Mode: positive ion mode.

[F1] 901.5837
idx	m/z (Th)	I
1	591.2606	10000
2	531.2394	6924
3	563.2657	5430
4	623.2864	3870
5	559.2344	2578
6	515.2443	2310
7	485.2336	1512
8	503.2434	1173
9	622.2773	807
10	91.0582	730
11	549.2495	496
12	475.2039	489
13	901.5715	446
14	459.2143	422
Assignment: C56H77N4O6+; most likely C56H76N4O6 as [M+H]+. No structure assigned. Likely class: Tetrapyrroles and derivatives. Confidence 0.94. RT = 12.8 min

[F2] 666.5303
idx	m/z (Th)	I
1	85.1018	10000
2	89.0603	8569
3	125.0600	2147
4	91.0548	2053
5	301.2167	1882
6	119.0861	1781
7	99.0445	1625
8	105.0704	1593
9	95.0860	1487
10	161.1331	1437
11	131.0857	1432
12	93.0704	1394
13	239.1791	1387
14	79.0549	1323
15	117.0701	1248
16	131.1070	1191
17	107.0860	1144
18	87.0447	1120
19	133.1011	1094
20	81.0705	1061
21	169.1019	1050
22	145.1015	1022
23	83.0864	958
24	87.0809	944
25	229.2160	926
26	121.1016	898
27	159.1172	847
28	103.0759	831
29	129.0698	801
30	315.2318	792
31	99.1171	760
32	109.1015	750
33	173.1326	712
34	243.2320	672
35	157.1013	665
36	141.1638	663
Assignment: The ion is best explained as C39H72NO7+. RT = 12.8 min

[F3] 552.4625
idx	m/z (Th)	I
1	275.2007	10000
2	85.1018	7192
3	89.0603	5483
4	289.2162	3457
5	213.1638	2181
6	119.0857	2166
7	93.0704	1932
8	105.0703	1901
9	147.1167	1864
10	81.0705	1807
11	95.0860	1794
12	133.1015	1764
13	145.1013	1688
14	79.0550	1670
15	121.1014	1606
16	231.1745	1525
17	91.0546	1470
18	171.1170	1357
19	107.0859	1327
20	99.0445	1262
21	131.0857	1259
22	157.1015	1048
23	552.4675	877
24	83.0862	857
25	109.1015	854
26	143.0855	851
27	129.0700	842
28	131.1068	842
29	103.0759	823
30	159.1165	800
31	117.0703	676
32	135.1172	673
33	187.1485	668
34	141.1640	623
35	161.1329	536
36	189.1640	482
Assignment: Best ion formula, uncertain: C33H62NO5+. Confidence 0.77. RT = 12.8 min

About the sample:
Source given for the study: environmental samples
Acquired on: Q Exactive
Preparation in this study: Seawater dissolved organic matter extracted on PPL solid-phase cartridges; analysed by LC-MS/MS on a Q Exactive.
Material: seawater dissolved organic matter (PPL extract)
Setting: coastal survey (SMART)
Extract: PPL solid phase extraction
Data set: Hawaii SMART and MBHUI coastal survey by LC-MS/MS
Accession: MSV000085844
